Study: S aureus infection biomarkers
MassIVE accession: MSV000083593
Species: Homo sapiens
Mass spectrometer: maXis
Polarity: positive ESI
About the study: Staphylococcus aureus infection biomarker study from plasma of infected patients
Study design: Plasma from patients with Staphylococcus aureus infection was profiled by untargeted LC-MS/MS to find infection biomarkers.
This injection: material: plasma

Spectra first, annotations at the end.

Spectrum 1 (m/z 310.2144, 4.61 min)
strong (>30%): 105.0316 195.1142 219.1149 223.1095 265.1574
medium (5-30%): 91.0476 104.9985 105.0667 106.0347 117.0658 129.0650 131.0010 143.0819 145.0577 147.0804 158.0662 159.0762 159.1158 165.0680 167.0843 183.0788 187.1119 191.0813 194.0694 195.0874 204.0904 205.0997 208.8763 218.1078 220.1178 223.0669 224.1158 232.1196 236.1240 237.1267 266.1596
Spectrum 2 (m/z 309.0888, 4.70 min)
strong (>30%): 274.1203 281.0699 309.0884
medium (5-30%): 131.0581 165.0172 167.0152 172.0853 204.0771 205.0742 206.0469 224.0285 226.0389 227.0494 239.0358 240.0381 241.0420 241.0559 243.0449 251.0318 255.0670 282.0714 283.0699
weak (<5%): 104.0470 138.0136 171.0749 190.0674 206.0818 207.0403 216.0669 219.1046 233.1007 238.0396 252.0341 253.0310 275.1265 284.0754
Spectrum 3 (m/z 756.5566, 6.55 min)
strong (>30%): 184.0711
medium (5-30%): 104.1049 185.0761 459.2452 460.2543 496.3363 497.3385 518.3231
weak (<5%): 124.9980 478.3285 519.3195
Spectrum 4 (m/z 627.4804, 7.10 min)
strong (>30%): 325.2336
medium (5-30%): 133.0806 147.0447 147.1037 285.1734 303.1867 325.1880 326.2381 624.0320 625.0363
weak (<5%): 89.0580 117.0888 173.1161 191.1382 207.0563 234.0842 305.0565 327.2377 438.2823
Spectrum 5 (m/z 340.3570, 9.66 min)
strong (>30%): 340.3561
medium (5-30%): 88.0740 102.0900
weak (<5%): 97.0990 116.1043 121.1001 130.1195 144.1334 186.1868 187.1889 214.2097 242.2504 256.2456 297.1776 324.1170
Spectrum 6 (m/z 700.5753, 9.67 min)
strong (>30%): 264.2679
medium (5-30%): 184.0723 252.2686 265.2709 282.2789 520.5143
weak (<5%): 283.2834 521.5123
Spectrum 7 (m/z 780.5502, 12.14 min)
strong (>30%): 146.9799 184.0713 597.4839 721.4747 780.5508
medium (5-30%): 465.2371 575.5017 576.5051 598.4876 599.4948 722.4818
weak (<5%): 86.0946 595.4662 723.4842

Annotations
1 (310.2144): Composition C21H28NO+; not identified further.
Assigned peaks: 105.0316 C7H5O+; 147.0804 C10H11O+; 159.1158 C12H15+; 165.0680 C13H9+; 167.0843 C13H11+; 183.0788 C13H11O+; 187.1119 C13H15O+; 195.1142 C15H15+; 223.1095 C16H15O+ (loss of C5H13N); 237.1267 C17H17O+ (loss of C4H11N); 265.1574 C19H21O+ (loss of C2H7N)
2 (309.0888): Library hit: alprazolam; C17H13ClN4; [M+H]+; Cc1nnc2n1-c1ccc(Cl)cc1C(c1ccccc1)=NC2.
Assigned peaks: 131.0581 C8H7N2+; 172.0853 C10H10N3+; 204.0771 C15H10N+; 206.0469 C10H9ClN3+; 226.0389 C14H9ClN+ (loss of C3H5N3); 238.0396 C15H9ClN+ (loss of C2H5N3); 239.0358 C14H8ClN2+ (loss of C3H6N2); 255.0670 C15H12ClN2+ (loss of C2H2N2); 283.0699 C15H12ClN4+ (loss of C2H2); 309.0884 C17H14ClN4+ (precursor)
3 (756.5566): phosphatidylcholine; PC 34:3; C42H78NO8P; [M+H]+.
Assigned peaks: 104.1049 C5H14NO+; 459.2452 C23H40O7P+; 496.3363 C24H51NO7P+; 518.3231 C26H49NO7P+
4 (627.4804): Composition C34H68NaO8+; not identified further. Estimated probability 0.93.
Assigned peaks: 117.0888 C6H13O2+; 147.0447 C9H7O2+; 173.1161 C9H17O3+; 191.1382 C11H20NaO+
5 (340.3570): Ion C22H46NO+, likely [M+H]+ of C22H45NO; structure open. Estimated probability 0.92.
Assigned peaks: 88.0740 C4H10NO+; 97.0990 C7H13+; 102.0900 C5H12NO+; 116.1043 C6H14NO+; 121.1001 C9H13+; 340.3561 C22H46NO+ (precursor)
Possible structures for C22H45NO [M+H]+ (probability): Docosanamide, CCCCCCCCCCCCCCCCCCCCCC(N)=O, p=0.29; N-ethylicosanamide, CCCCCCCCCCCCCCCCCCCC(=O)NCC, p=0.11; N-octadecylbutanamide, CCCCCCCCCCCCCCCCCCNC(=O)CCC, p=0.04; something else, p=0.56
6 (700.5753): Level 3: C40H77NO8 | [M+H]+ | HexCer 18:1;O2/16:0 or isomer. Belongs to hexosylceramide.
Assigned peaks: 252.2686 C17H34N+; 264.2679 C18H34N+; 282.2789 C18H36NO+
7 (780.5502): Composition C42H80NNaO8P+; not identified further. Class: Glycerophospholipids. Estimated probability 0.98.
Assigned peaks: 146.9799 C2H5NaO4P+; 721.4747 C39H71NaO8P+ (loss of C3H9N); 780.5508 C42H80NNaO8P+ (precursor)
